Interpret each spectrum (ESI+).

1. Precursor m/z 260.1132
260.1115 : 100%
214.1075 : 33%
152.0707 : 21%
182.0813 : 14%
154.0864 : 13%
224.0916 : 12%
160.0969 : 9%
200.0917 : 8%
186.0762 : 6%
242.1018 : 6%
No confident match or formula. Elutes at 1.2 min.

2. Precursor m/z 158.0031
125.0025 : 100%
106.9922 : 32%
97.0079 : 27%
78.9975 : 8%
Unknown. Elutes at 0.6 min.

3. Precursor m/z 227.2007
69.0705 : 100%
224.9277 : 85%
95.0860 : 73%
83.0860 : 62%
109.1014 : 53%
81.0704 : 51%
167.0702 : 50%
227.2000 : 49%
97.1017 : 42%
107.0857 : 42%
C14H27O2+; most likely C14H26O2 as [M+H]+. No structure assigned. (p = 0.97). Elutes at 0.2 min.
Peak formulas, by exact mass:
  227.2000 precursor
  109.1014 C8H13+
  107.0857 C8H11+
  97.1017 C7H13+
  95.0860 C7H11+
  83.0860 C6H11+
  81.0704 C6H9+
  69.0705 C5H9+

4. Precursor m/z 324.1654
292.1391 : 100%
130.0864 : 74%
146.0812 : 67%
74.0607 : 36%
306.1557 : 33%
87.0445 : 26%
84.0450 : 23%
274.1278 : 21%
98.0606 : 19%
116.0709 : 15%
The ion is C13H26NO8+. Likely class: Organooxygen compounds. (p = 1.00). Elutes at 1.3 min.
Peak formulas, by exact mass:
  306.1557 C13H24NO7+
  292.1391 C12H22NO7+
  146.0812 C6H12NO3+
  130.0864 C6H12NO2+
  116.0709 C5H10NO2+
  98.0606 C5H8NO+
  87.0445 C4H7O2+
  84.0450 C4H6NO+
  74.0607 C3H8NO+

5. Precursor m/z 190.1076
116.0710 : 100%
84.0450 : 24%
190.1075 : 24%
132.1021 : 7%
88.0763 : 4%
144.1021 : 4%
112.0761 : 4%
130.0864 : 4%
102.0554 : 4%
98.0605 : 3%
The ion is C8H16NO4+. (p = 1.00). Elutes at 1.0 min.
Peak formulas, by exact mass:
  190.1075 precursor
  144.1021 C7H14NO2+
  132.1021 C6H14NO2+
  116.0710 C5H10NO2+
  88.0763 C4H10NO+
  84.0450 C4H6NO+

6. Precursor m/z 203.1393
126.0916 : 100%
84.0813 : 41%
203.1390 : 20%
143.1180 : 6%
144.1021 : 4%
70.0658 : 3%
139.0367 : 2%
The ion is C9H19N2O3+. (p = 1.00). Elutes at 1.0 min.
Peak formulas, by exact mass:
  203.1390 precursor
  143.1180 C7H15N2O+
  126.0916 C7H12NO+
  84.0813 C5H10N+

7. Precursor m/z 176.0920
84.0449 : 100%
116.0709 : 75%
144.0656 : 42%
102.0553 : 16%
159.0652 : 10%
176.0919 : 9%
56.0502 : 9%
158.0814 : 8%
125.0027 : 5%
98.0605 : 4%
The ion is C7H14NO4+. Likely class: Carboxylic acids and derivatives. (p = 1.00). Elutes at 1.0 min.
Peak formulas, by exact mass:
  176.0919 precursor
  159.0652 C7H11O4+
  158.0814 C7H12NO3+
  144.0656 C6H10NO3+
  116.0709 C5H10NO2+
  102.0553 C4H8NO2+
  98.0605 C5H8NO+
  84.0449 C4H6NO+
  56.0502 C3H6N+

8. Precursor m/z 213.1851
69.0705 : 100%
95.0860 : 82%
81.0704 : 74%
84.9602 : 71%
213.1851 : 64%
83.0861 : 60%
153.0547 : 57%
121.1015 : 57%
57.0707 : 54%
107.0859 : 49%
C13H25O2+; most likely C13H24O2 as [M+H]+. No structure assigned. (p = 0.98). Elutes at 0.2 min.
Peak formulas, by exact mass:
  213.1851 precursor
  107.0859 C8H11+
  95.0860 C7H11+
  83.0861 C6H11+
  81.0704 C6H9+
  69.0705 C5H9+
  57.0707 C4H9+

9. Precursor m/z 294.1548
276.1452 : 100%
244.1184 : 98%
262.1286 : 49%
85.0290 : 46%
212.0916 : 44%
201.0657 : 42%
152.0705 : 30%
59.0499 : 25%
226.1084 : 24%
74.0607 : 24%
C12H24NO7+; most likely C12H23NO7 as [M+H]+. No structure assigned. (p = 0.92). Elutes at 1.6 min.
Peak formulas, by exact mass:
  276.1452 C12H22NO6+
  262.1286 C11H20NO6+
  244.1184 C11H18NO5+
  226.1084 C11H16NO4+
  212.0916 C10H14NO4+
  152.0705 C8H10NO2+
  85.0290 C4H5O2+
  74.0607 C3H8NO+
  59.0499 C3H7O+

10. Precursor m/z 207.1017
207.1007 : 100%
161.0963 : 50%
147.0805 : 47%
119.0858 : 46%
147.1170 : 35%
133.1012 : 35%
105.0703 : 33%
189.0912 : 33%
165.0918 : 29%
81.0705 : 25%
The ion is C12H15O3+. (p = 1.00). Elutes at 0.5 min.
Peak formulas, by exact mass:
  207.1007 precursor
  189.0912 C12H13O2+
  165.0918 C10H13O2+
  161.0963 C11H13O+
  147.0805 C10H11O+
  133.1012 C10H13+
  119.0858 C9H11+
  105.0703 C8H9+
  81.0705 C6H9+

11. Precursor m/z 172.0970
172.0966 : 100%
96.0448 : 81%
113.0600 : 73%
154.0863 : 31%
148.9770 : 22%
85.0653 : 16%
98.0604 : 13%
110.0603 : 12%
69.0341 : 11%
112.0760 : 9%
The ion is C8H14NO3+. (p = 0.99). Elutes at 1.3 min.
Peak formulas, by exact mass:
  172.0966 precursor
  154.0863 C8H12NO2+
  113.0600 C6H9O2+
  112.0760 C6H10NO+
  110.0603 C6H8NO+
  98.0604 C5H8NO+
  96.0448 C5H6NO+
  85.0653 C5H9O+
  69.0341 C4H5O+

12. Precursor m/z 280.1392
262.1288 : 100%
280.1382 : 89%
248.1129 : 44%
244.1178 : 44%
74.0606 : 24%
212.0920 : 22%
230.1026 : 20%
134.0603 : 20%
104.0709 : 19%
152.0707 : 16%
No confident match or formula. Elutes at 0.9 min.

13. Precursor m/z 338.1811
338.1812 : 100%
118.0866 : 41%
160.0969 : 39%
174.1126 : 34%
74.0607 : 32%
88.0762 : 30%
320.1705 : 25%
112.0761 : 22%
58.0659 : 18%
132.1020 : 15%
The ion is C14H28NO8+. Likely class: Organooxygen compounds. (p = 1.00). Elutes at 0.9 min.
Peak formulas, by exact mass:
  338.1812 precursor
  320.1705 C14H26NO7+
  174.1126 C8H16NO3+
  160.0969 C7H14NO3+
  132.1020 C6H14NO2+
  118.0866 C5H12NO2+
  112.0761 C6H10NO+
  88.0762 C4H10NO+
  74.0607 C3H8NO+
  58.0659 C3H8N+

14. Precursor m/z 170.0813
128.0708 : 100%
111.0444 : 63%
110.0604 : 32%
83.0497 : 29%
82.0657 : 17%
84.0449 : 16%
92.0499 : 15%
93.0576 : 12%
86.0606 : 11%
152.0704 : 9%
The ion is C8H12NO3+. (p = 1.00). Elutes at 1.4 min.
Peak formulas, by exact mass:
  152.0704 C8H10NO2+
  128.0708 C6H10NO2+
  111.0444 C6H7O2+
  110.0604 C6H8NO+
  93.0576 C6H7N+•
  92.0499 C6H6N+
  86.0606 C4H8NO+
  84.0449 C4H6NO+
  83.0497 C5H7O+
  82.0657 C5H8N+

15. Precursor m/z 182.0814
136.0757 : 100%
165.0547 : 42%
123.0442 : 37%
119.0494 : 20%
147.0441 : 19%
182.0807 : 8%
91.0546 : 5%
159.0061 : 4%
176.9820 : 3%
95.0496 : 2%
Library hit: Tyrosine; C9H11NO3; [M+H]+; NC(Cc1ccc(O)cc1)C(=O)O. A positional isomer or stereoisomer could give the same spectrum. Belongs to Organic acids and derivatives / Carboxylic acids and derivatives. Elutes at 0.9 min.
Peak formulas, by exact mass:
  182.0807 precursor
  165.0547 C9H9O3+
  147.0441 C9H7O2+
  136.0757 C8H10NO+
  123.0442 C7H7O2+
  119.0494 C8H7O+
  95.0496 C6H7O+
  91.0546 C7H7+

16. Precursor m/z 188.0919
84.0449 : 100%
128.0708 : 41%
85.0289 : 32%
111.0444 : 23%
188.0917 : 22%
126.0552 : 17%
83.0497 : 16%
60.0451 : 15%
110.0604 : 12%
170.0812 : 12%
The ion is C8H14NO4+. Likely class: Organooxygen compounds. (p = 1.00). Elutes at 1.1 min.
Peak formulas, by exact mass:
  188.0917 precursor
  170.0812 C8H12NO3+
  128.0708 C6H10NO2+
  126.0552 C6H8NO2+
  111.0444 C6H7O2+
  110.0604 C6H8NO+
  85.0289 C4H5O2+
  84.0449 C4H6NO+
  83.0497 C5H7O+
  60.0451 C2H6NO+

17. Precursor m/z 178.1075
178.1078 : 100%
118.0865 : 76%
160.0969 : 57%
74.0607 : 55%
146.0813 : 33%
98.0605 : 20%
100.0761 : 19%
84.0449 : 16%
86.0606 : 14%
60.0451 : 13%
C7H16NO4+; most likely C7H15NO4 as [M+H]+. No structure assigned. (p = 0.96). Elutes at 0.7 min.
Chance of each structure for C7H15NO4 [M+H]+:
  CC(CO)NC(C(=O)O)C(C)O (0.35)
  other (0.65)
Peak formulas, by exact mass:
  178.1078 precursor
  160.0969 C7H14NO3+
  146.0813 C6H12NO3+
  118.0865 C5H12NO2+
  100.0761 C5H10NO+
  98.0605 C5H8NO+
  86.0606 C4H8NO+
  84.0449 C4H6NO+
  74.0607 C3H8NO+
  60.0451 C2H6NO+

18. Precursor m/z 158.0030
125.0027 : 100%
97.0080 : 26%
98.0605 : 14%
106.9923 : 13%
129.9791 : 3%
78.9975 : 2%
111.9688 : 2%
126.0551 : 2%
No annotation. Elutes at 1.7 min.

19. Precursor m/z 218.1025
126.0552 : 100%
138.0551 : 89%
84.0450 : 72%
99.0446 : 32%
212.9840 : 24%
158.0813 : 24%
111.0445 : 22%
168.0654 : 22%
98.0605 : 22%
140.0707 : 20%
The ion is C9H16NO5+. Possibly formed in the source. (p = 1.00). Elutes at 1.3 min.
Peak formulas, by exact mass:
  168.0654 C8H10NO3+
  158.0813 C7H12NO3+
  140.0707 C7H10NO2+
  138.0551 C7H8NO2+
  126.0552 C6H8NO2+
  111.0445 C6H7O2+
  99.0446 C5H7O2+
  98.0605 C5H8NO+
  84.0450 C4H6NO+

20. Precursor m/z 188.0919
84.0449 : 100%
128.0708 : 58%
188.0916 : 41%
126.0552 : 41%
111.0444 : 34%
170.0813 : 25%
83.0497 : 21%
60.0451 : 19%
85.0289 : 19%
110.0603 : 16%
The ion is C8H14NO4+. Likely class: Organooxygen compounds. (p = 1.00). Elutes at 1.7 min.
Peak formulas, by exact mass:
  188.0916 precursor
  170.0813 C8H12NO3+
  128.0708 C6H10NO2+
  126.0552 C6H8NO2+
  111.0444 C6H7O2+
  110.0603 C6H8NO+
  85.0289 C4H5O2+
  84.0449 C4H6NO+
  83.0497 C5H7O+
  60.0451 C2H6NO+

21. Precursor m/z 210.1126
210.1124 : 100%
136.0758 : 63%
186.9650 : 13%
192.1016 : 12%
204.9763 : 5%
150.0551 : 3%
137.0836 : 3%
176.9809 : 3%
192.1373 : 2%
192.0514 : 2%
The ion is C11H16NO3+. (p = 1.00). Elutes at 1.1 min.
Peak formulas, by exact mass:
  210.1124 precursor
  192.1016 C11H14NO2+
  150.0551 C8H8NO2+
  136.0758 C8H10NO+

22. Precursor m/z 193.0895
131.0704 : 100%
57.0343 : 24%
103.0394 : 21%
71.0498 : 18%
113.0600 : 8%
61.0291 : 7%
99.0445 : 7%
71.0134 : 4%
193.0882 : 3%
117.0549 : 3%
Level 3: related to the [M+H]+ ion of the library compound, C[S+](C)CCC(O)CC(=O)[O-], with +CH2 (+14.0157 Da). (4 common, 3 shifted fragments) Ion C8H17O3S+, neutral C8H16O3S. The scaffold is a hypothesis. Elutes at 0.9 min.
Peak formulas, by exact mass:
  193.0882 precursor
  131.0704 C6H11O3+
  117.0549 C5H9O3+
  113.0600 C6H9O2+
  103.0394 C4H7O3+
  99.0445 C5H7O2+
  71.0498 C4H7O+
  71.0134 C3H3O2+
  61.0291 C2H5O2+
  57.0343 C3H5O+

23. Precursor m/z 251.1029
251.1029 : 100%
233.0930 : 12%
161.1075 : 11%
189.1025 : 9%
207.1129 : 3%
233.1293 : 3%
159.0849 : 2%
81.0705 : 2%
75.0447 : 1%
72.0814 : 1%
The ion is C12H15N2O4+. (p = 0.99). Elutes at 1.6 min.
Peak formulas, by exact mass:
  251.1029 precursor
  233.0930 C12H13N2O3+
  207.1129 C11H15N2O2+
  189.1025 C11H13N2O+
  161.1075 C10H13N2+
  81.0705 C6H9+
  75.0447 C3H7O2+
  72.0814 C4H10N+

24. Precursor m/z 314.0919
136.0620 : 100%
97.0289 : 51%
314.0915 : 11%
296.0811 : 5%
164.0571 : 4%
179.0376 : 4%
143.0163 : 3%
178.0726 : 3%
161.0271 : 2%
[M+H]+, C11H15N5O4S, CS(=O)CC1OC(n2cnc3c(N)ncnc32)C(O)C1O, 5'-Deoxy-5'-(methylsulfinyl)adenosine [level 2]. Compound class: Nucleosides, nucleotides, and analogues > 5'-deoxyribonucleosides. Elutes at 0.9 min.
Peak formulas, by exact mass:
  314.0915 precursor
  178.0726 C7H8N5O+
  164.0571 C6H6N5O+
  143.0163 C6H7O2S+
  136.0620 C5H6N5+ protonated adenine
  97.0289 C5H5O2+

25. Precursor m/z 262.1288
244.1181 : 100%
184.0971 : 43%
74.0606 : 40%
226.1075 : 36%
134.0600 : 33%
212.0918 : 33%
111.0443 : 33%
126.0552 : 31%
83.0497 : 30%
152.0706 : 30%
No confident match or formula. Elutes at 1.1 min.

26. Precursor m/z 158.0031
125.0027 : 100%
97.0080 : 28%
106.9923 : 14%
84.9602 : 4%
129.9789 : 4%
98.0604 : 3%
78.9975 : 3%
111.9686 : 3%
Unassigned. Elutes at 0.8 min.

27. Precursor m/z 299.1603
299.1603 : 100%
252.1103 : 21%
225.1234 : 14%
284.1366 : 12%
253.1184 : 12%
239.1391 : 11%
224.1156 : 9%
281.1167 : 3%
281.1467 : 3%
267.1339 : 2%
C14H23N2O5+; most likely C14H22N2O5 as [M+H]+. No structure assigned. Likely class: Carboxylic acids and derivatives. (p = 0.96). Elutes at 1.5 min.
Peak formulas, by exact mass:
  299.1603 precursor
  284.1366 C13H20N2O5+•
  267.1339 C13H19N2O4+
  253.1184 C12H17N2O4+
  252.1103 C12H16N2O4+•
  239.1391 C12H19N2O3+
  225.1234 C11H17N2O3+
  224.1156 C11H16N2O3+•

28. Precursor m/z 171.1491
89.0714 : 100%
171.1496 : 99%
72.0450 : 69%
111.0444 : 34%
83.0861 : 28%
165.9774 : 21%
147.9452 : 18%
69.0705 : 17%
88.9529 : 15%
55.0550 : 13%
C9H19N2O+; most likely C9H18N2O as [M+H]+. No structure assigned. (p = 0.93). Elutes at 0.1 min.
Peak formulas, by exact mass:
  171.1496 precursor
  89.0714 C3H9N2O+
  83.0861 C6H11+
  72.0450 C3H6NO+
  69.0705 C5H9+
  55.0550 C4H7+

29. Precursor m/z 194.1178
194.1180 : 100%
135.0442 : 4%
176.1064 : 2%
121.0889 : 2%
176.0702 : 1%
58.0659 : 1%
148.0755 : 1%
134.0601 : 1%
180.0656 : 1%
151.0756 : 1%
The ion is C11H16NO2+. (p = 1.00). Elutes at 1.3 min.
Peak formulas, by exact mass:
  194.1180 precursor
  151.0756 C9H11O2+
  148.0755 C9H10NO+
  135.0442 C8H7O2+
  134.0601 C8H8NO+
  121.0889 C8H11N+•
  58.0659 C3H8N+

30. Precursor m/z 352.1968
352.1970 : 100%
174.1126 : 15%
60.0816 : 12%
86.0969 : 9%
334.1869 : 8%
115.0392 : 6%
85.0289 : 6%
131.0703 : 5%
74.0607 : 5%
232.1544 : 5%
The ion is C15H30NO8+. (p = 1.00). Elutes at 1.0 min.
Peak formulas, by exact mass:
  352.1970 precursor
  334.1869 C15H28NO7+
  232.1544 C11H22NO4+
  174.1126 C8H16NO3+
  131.0703 C6H11O3+
  115.0392 C5H7O3+
  86.0969 C5H12N+
  85.0289 C4H5O2+
  74.0607 C3H8NO+
  60.0816 C3H10N+

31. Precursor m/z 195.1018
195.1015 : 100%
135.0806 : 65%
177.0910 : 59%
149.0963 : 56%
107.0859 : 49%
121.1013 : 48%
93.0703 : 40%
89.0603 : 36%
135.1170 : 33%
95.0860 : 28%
The ion is C11H15O3+. (p = 1.00). Elutes at 0.3 min.
Peak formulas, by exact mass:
  195.1015 precursor
  177.0910 C11H13O2+
  149.0963 C10H13O+
  135.0806 C9H11O+
  121.1013 C9H13+
  107.0859 C8H11+
  95.0860 C7H11+
  93.0703 C7H9+

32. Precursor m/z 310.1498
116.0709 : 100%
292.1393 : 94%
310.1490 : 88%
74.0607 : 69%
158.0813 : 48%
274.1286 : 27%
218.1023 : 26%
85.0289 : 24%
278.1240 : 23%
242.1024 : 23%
The ion is C12H24NO8+. (p = 1.00). Elutes at 0.9 min.
Peak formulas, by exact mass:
  310.1490 precursor
  292.1393 C12H22NO7+
  278.1240 C11H20NO7+
  274.1286 C12H20NO6+
  242.1024 C11H16NO5+
  218.1023 C9H16NO5+
  158.0813 C7H12NO3+
  116.0709 C5H10NO2+
  85.0289 C4H5O2+
  74.0607 C3H8NO+

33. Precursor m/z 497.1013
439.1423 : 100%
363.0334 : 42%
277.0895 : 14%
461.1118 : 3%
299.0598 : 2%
Not annotated. Elutes at 0.7 min.

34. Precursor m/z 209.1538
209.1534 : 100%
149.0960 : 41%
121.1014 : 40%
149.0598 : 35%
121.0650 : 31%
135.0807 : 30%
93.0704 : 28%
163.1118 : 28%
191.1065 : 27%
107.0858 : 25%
The ion is C13H21O2+. (p = 1.00). Elutes at 0.3 min.
Peak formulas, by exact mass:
  209.1534 precursor
  163.1118 C11H15O+
  149.0960 C10H13O+
  135.0807 C9H11O+
  121.1014 C9H13+
  121.0650 C8H9O+
  107.0858 C8H11+
  93.0704 C7H9+

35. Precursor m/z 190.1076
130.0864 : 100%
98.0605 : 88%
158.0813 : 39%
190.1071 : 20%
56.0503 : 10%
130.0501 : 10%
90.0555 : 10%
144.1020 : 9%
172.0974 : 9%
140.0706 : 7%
The ion is C8H16NO4+. Likely class: Carboxylic acids and derivatives. (p = 0.99). Elutes at 1.7 min.
Peak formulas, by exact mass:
  190.1071 precursor
  172.0974 C8H14NO3+
  158.0813 C7H12NO3+
  144.1020 C7H14NO2+
  140.0706 C7H10NO2+
  130.0864 C6H12NO2+
  130.0501 C5H8NO3+
  98.0605 C5H8NO+
  90.0555 C3H8NO2+
  56.0503 C3H6N+

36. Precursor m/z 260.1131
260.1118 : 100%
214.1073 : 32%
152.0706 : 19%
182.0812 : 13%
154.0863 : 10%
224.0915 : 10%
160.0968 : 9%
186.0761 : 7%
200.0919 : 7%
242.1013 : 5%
Unassigned. Elutes at 1.3 min.

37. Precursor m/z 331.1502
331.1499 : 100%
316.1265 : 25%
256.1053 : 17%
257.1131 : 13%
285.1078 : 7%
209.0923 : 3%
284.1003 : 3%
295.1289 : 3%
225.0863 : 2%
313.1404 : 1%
C14H23N2O7+; most likely C14H22N2O7 as [M+H]+. No structure assigned. Likely class: Carboxylic acids and derivatives. (p = 0.98). Elutes at 1.2 min.
Peak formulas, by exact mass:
  331.1499 precursor
  316.1265 C13H20N2O7+•
  313.1404 C14H21N2O6+
  295.1289 C14H19N2O5+
  284.1003 C12H16N2O6+•
  257.1131 C11H17N2O5+
  256.1053 C11H16N2O5+•
  209.0923 C10H13N2O3+

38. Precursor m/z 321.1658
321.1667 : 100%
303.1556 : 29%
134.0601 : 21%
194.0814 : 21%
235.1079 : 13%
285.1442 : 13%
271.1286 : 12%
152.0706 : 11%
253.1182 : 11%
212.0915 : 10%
C13H25N2O7+; most likely C13H24N2O7 as [M+H]+. No structure assigned. (p = 0.96). Elutes at 1.1 min.
Peak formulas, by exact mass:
  321.1667 precursor
  303.1556 C13H23N2O6+
  271.1286 C12H19N2O5+
  253.1182 C12H17N2O4+
  235.1079 C12H15N2O3+
  212.0915 C10H14NO4+
  194.0814 C10H12NO3+
  152.0706 C8H10NO2+
  134.0601 C8H8NO+

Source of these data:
Source given for the study: environmental samples
Preparation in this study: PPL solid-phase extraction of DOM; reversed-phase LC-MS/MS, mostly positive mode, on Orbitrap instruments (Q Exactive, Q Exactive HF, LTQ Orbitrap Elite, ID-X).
Extract: PPL solid-phase extraction
Material: algae extract 45% in marine DOM
Method: laboratory 7
Study: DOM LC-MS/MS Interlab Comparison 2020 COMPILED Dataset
